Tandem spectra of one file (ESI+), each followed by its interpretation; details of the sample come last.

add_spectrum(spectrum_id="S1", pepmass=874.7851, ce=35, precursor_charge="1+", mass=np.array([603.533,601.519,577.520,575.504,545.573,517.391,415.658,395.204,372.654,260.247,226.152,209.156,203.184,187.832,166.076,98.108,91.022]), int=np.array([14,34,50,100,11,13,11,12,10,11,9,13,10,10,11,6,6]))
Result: Level 3: TG 52:3 | C55H100O6 | [M+NH4]+. RT 14.5 min.
Fragment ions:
m/z 603.533 C39H71O4+
m/z 601.519 C39H69O4+
m/z 577.520 C37H69O4+
m/z 575.504 C37H67O4+

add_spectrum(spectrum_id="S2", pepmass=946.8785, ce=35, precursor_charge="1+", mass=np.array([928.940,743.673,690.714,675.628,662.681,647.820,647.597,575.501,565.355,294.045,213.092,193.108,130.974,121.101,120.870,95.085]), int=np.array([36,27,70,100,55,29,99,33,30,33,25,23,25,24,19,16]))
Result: Composition C60H116NO6+; not identified further. Class: Glycerolipids. RT 14.2 min.
Fragment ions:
m/z 690.714 C46H92NO2+
m/z 675.628 C44H83O4+
m/z 662.681 C44H88NO2+
m/z 647.597 C42H79O4+
m/z 575.501 C37H67O4+
m/z 121.101 C9H13+
m/z 95.085 C7H11+

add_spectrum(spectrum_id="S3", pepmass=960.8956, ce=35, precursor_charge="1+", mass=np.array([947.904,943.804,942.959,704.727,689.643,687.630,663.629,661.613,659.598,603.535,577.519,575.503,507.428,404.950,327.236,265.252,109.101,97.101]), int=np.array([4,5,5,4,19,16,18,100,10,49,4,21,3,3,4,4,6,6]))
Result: Level 3: TG 58:2 | C61H114O6 | [M+NH4]+. RT 14.3 min.
Fragment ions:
m/z 704.727 C47H94NO2+
m/z 689.643 C45H85O4+
m/z 687.630 C45H83O4+
m/z 663.629 C43H83O4+
m/z 661.613 C43H81O4+
m/z 659.598 C43H79O4+
m/z 603.535 C39H71O4+
m/z 575.503 C37H67O4+
m/z 109.101 C8H13+
m/z 97.101 C7H13+

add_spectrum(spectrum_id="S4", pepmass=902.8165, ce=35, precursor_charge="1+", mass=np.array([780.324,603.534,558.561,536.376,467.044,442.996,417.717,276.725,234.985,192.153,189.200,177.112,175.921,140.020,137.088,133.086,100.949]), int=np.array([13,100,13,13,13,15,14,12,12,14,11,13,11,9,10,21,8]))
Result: Best ion formula, uncertain: C57H108NO6+. RT 14.4 min.
Fragment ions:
m/z 603.534 C39H71O4+
m/z 558.561 C38H72NO+

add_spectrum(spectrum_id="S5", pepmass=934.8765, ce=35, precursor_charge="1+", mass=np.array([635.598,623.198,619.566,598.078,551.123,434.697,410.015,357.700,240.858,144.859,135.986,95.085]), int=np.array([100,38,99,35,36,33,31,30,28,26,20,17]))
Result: Lipid: TG 56:1 (C59H112O6, [M+NH4]+). Sum composition; the individual chains are not resolved. RT 14.1 min.
Fragment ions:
m/z 635.598 C41H79O4+
m/z 619.566 C40H75O4+
m/z 95.085 C7H11+

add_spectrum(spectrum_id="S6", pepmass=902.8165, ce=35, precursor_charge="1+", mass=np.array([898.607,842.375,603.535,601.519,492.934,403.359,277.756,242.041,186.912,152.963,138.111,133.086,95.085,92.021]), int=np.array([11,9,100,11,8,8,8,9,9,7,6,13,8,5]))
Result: Lipid: TG 54:3 (C57H104O6, [M+NH4]+). RT 14.4 min.
Fragment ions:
m/z 603.535 C39H71O4+
m/z 601.519 C39H69O4+
m/z 95.085 C7H11+

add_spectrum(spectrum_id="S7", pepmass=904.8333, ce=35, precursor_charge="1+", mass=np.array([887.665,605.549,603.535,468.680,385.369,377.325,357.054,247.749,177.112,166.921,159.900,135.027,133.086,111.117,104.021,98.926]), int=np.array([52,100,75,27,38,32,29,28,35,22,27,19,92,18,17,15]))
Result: C57H110NO6+; most likely C57H106O6 as [M+NH4]+. No structure assigned. Class: Glycerolipids. RT 14.5 min.
Fragment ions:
m/z 605.549 C39H73O4+
m/z 603.535 C39H71O4+
m/z 385.369 C24H49O3+
m/z 377.325 C21H45O5+
m/z 111.117 C8H15+

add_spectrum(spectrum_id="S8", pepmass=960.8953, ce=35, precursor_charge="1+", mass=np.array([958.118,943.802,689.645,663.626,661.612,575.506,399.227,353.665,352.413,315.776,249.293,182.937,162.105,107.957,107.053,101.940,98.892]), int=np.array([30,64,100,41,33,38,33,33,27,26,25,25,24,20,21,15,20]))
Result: triacylglycerol; TG 58:2; C61H114O6; [M+NH4]+. RT 14.5 min.
Fragment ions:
m/z 689.645 C45H85O4+
m/z 663.626 C43H83O4+
m/z 661.612 C43H81O4+

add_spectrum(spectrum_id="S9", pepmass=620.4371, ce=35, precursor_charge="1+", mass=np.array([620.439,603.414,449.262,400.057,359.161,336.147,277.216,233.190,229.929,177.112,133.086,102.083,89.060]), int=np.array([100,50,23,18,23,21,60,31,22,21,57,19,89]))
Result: Composition C32H62NO10+; not identified further. RT 14.5 min.
Fragment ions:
m/z 620.439 precursor
m/z 277.216 C18H29O2+
m/z 233.190 C16H25O+
m/z 177.112 C8H17O4+
m/z 89.060 C4H9O2+

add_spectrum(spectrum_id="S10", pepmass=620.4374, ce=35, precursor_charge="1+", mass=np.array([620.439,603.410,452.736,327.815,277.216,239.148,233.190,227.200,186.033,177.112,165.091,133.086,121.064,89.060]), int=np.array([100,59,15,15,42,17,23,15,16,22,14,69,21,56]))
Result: Composition C32H62NO10+; not identified further. RT 14.1 min.
Fragment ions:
m/z 620.439 precursor
m/z 603.410 C32H59O10+
m/z 277.216 C18H29O2+
m/z 239.148 C10H23O6+
m/z 233.190 C16H25O+
m/z 227.200 C14H27O2+
m/z 177.112 C8H17O4+
m/z 165.091 C10H13O2+
m/z 121.064 C8H9O+
m/z 89.060 C4H9O2+

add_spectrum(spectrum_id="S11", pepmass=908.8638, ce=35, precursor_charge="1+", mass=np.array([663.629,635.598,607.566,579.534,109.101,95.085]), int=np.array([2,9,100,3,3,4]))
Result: triacylglycerol; TG 54:0; C57H110O6; [M+NH4]+. RT 14.3 min.
Fragment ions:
m/z 635.598 C41H79O4+
m/z 607.566 C39H75O4+
m/z 95.085 C7H11+

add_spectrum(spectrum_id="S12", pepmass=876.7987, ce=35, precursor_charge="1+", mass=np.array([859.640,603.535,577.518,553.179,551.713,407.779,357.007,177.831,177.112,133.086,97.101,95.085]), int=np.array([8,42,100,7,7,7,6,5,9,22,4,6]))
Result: C55H106NO6+; most likely C55H102O6 as [M+NH4]+. No structure assigned. RT 14.2 min.
Fragment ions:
m/z 603.535 C39H71O4+
m/z 577.518 C37H69O4+
m/z 97.101 C7H13+
m/z 95.085 C7H11+

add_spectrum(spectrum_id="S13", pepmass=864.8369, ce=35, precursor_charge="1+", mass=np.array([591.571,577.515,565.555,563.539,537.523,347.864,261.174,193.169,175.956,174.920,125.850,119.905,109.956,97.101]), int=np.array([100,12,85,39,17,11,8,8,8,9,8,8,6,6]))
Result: Best ion formula, uncertain: C55H110NO5+. RT 14.1 min.
Fragment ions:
m/z 591.571 C39H75O3+
m/z 565.555 C37H73O3+
m/z 563.539 C37H71O3+
m/z 537.523 C35H69O3+
m/z 97.101 C7H13+

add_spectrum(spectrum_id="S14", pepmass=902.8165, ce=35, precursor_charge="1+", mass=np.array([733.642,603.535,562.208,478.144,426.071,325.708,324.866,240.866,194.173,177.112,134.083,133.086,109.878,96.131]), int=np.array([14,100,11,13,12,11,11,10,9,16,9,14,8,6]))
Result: Best ion formula, uncertain: C57H108NO6+. RT 14.3 min.
Fragment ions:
m/z 603.535 C39H71O4+

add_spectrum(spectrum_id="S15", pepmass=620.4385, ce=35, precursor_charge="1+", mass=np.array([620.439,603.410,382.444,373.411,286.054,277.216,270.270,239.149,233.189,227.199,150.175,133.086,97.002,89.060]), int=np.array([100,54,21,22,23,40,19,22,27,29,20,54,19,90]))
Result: C32H62NO10+; most likely C32H58O10 as [M+NH4]+. No structure assigned. RT 14.6 min.
Fragment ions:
m/z 620.439 precursor
m/z 603.410 C32H59O10+
m/z 277.216 C18H29O2+
m/z 239.149 C10H23O6+
m/z 233.189 C16H25O+
m/z 89.060 C4H9O2+
Possible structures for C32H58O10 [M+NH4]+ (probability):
29% Igepal CA, CC(C)(C)CC(C)(C)c1ccc(OCCOCCOCCOCCOCCOCCOCCOCCOCCO)cc1
17% CCCCCCCCc1ccc(OCCOCCOCCOCCOCCOCCOCCOCCOCCO)cc1
3% CCCCCCCCc1ccccc1OCCOCCOCCOCCOCCOCCOCCOCCOCCO
51% none of these

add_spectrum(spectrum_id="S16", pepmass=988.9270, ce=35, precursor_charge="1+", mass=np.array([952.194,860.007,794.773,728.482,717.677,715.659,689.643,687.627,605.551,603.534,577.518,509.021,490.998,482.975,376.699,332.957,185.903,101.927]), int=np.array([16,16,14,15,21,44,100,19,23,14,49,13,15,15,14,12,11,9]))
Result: Level 3: TG 60:2 | C63H118O6 | [M+NH4]+. RT 14.7 min.
Fragment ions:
m/z 717.677 C47H89O4+
m/z 715.659 C47H87O4+
m/z 689.643 C45H85O4+
m/z 687.627 C45H83O4+
m/z 605.551 C39H73O4+
m/z 603.534 C39H71O4+
m/z 577.518 C37H69O4+

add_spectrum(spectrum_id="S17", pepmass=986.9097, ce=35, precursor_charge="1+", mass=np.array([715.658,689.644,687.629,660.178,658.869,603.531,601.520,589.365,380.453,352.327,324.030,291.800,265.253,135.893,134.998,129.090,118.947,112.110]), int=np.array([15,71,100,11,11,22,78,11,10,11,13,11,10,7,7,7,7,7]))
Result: triacylglycerol; TG 60:3; C63H116O6; [M+NH4]+. Only the total of carbons and double bonds is known. RT 14.3 min.
Fragment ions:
m/z 715.658 C47H87O4+
m/z 689.644 C45H85O4+
m/z 687.629 C45H83O4+
m/z 601.520 C39H69O4+
m/z 265.253 C18H33O+
m/z 129.090 C7H13O2+

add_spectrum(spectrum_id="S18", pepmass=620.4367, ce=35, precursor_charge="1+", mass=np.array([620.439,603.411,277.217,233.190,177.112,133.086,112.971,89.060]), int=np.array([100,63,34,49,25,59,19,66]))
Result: C32H62NO10+; most likely C32H58O10 as [M+NH4]+. No structure assigned. RT 14.7 min.
Fragment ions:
m/z 620.439 precursor
m/z 603.411 C32H59O10+
m/z 277.217 C18H29O2+
m/z 233.190 C16H25O+
m/z 177.112 C8H17O4+
m/z 89.060 C4H9O2+
Possible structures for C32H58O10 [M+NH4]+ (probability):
29% Igepal CA, CC(C)(C)CC(C)(C)c1ccc(OCCOCCOCCOCCOCCOCCOCCOCCOCCO)cc1
17% CCCCCCCCc1ccc(OCCOCCOCCOCCOCCOCCOCCOCCOCCO)cc1
3% CCCCCCCCc1ccccc1OCCOCCOCCOCCOCCOCCOCCOCCOCCO
51% none of these

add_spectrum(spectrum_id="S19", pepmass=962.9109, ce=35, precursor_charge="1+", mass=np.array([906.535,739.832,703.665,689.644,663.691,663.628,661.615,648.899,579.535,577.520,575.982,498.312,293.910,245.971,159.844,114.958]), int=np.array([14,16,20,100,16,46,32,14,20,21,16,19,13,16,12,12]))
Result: triacylglycerol; TG 58:1; C61H116O6; [M+NH4]+. Sum composition; the individual chains are not resolved. RT 14.7 min.
Fragment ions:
m/z 689.644 C45H85O4+
m/z 663.628 C43H83O4+
m/z 661.615 C43H81O4+
m/z 579.535 C37H71O4+
m/z 577.520 C37H69O4+

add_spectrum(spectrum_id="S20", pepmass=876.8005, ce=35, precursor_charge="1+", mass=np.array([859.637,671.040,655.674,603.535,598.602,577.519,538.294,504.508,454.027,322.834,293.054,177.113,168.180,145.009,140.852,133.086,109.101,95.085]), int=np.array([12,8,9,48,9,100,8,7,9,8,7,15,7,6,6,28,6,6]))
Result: C55H106NO6+; most likely C55H102O6 as [M+NH4]+. No structure assigned. Class: Glycerolipids. RT 14.3 min.
Fragment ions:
m/z 655.674 C46H87O+
m/z 603.535 C39H71O4+
m/z 577.519 C37H69O4+
m/z 109.101 C8H13+
m/z 95.085 C7H11+

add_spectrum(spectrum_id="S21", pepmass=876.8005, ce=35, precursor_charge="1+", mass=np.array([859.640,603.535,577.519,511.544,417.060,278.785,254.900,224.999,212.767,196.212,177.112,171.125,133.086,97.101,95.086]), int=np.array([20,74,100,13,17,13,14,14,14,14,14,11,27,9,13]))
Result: C55H106NO6+; most likely C55H102O6 as [M+NH4]+. No structure assigned. RT 14.5 min.
Fragment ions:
m/z 603.535 C39H71O4+
m/z 577.519 C37H69O4+
m/z 511.544 C34H71O2+
m/z 97.101 C7H13+
m/z 95.086 C7H11+

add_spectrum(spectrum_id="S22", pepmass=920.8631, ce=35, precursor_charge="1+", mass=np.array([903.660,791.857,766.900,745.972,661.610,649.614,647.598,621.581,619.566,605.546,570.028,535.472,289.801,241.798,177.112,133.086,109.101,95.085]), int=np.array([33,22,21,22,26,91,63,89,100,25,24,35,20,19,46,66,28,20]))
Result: C58H114NO6+; most likely C58H110O6 as [M+NH4]+. No structure assigned. Class: Glycerolipids. RT 14.1 min.
Fragment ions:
m/z 791.857 C54H111O2+
m/z 661.610 C43H81O4+
m/z 649.614 C42H81O4+
m/z 647.598 C42H79O4+
m/z 621.581 C40H77O4+
m/z 619.566 C40H75O4+
m/z 535.472 C34H63O4+
m/z 109.101 C8H13+
m/z 95.085 C7H11+

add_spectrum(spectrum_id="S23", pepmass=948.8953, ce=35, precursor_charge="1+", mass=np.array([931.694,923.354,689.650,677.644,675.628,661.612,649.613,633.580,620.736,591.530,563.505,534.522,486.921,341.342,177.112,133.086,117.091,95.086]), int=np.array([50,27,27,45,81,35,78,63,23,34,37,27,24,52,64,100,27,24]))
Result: Composition C60H118NO6+; not identified further. Class: Glycerolipids. RT 14.4 min.
Fragment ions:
m/z 677.644 C44H85O4+
m/z 675.628 C44H83O4+
m/z 661.612 C43H81O4+
m/z 649.613 C42H81O4+
m/z 633.580 C41H77O4+
m/z 563.505 C36H67O4+
m/z 534.522 C35H68NO2+
m/z 341.342 C22H45O2+
m/z 117.091 C6H13O2+
m/z 95.086 C7H11+

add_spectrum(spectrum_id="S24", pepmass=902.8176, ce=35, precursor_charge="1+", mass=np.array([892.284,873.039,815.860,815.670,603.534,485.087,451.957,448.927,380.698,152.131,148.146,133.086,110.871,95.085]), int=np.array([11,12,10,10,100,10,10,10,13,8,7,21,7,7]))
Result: Best ion formula, uncertain: C57H108NO6+. RT 14.7 min.
Fragment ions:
m/z 603.534 C39H71O4+
m/z 95.085 C7H11+

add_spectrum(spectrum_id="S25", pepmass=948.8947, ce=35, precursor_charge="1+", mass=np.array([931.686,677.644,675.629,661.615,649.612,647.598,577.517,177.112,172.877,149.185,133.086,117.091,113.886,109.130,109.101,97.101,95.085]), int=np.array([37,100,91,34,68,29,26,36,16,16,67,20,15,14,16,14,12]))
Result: C60H118NO6+; most likely C60H114O6 as [M+NH4]+. No structure assigned. RT 14.5 min.
Fragment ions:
m/z 677.644 C44H85O4+
m/z 675.629 C44H83O4+
m/z 649.612 C42H81O4+
m/z 647.598 C42H79O4+
m/z 577.517 C37H69O4+
m/z 117.091 C6H13O2+
m/z 109.101 C8H13+
m/z 97.101 C7H13+
m/z 95.085 C7H11+

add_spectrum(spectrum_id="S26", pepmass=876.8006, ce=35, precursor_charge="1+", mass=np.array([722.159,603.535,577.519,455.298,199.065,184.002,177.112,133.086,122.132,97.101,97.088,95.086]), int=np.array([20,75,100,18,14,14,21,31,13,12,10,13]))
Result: C55H106NO6+; most likely C55H102O6 as [M+NH4]+. No structure assigned. Class: Glycerolipids. RT 14.4 min.
Fragment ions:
m/z 603.535 C39H71O4+
m/z 577.519 C37H69O4+
m/z 97.101 C7H13+
m/z 95.086 C7H11+

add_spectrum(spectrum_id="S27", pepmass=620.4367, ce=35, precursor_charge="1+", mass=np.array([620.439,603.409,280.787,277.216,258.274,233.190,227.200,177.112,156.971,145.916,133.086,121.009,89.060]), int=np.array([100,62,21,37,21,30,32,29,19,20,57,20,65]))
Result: C32H62NO10+; most likely C32H58O10 as [M+NH4]+. No structure assigned. RT 14.6 min.
Fragment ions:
m/z 620.439 precursor
m/z 603.409 C32H59O10+
m/z 277.216 C18H29O2+
m/z 233.190 C16H25O+
m/z 227.200 C14H27O2+
m/z 177.112 C8H17O4+
m/z 89.060 C4H9O2+
Possible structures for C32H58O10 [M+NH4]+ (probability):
29% Igepal CA, CC(C)(C)CC(C)(C)c1ccc(OCCOCCOCCOCCOCCOCCOCCOCCOCCO)cc1
17% CCCCCCCCc1ccc(OCCOCCOCCOCCOCCOCCOCCOCCOCCO)cc1
3% CCCCCCCCc1ccccc1OCCOCCOCCOCCOCCOCCOCCOCCOCCO
51% none of these

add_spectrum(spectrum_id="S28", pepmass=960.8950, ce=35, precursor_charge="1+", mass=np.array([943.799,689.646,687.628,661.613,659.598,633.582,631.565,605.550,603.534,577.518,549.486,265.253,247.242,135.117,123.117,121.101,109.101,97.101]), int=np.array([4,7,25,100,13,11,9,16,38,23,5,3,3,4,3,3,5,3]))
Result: triacylglycerol; TG 58:2; C61H114O6; [M+NH4]+. RT 14.2 min.
Fragment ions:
m/z 689.646 C45H85O4+
m/z 687.628 C45H83O4+
m/z 661.613 C43H81O4+
m/z 659.598 C43H79O4+
m/z 633.582 C41H77O4+
m/z 631.565 C41H75O4+
m/z 605.550 C39H73O4+
m/z 603.534 C39H71O4+
m/z 577.518 C37H69O4+
m/z 549.486 C35H65O4+
m/z 109.101 C8H13+

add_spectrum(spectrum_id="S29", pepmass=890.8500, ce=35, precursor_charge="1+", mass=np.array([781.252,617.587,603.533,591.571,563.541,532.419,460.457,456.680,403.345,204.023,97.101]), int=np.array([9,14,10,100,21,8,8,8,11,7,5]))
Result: C57H112NO5+; most likely C57H108O5 as [M+NH4]+. No structure assigned. RT 14.1 min.
Fragment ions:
m/z 617.587 C41H77O3+
m/z 591.571 C39H75O3+
m/z 563.541 C37H71O3+
m/z 403.345 C26H45NO2+•
m/z 97.101 C7H13+

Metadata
Organism: Homo sapiens
Mass spectrometer: Obitrap ID-X Tribrid
Study design: Human tibial bone from four body donors was sampled fresh and again after skeletonisation outdoors at several post-mortem intervals. Metabolomics and lipidomics were run to find markers that separate fresh from decomposed bone and estimate the post-mortem interval.
Run details: clinical group: deceased body donor; method: reversed-phase C18, positive ESI, lipidomics; material: tibial bone; time: 834 days post-mortem; decomposition stage: Skeletonised
Title: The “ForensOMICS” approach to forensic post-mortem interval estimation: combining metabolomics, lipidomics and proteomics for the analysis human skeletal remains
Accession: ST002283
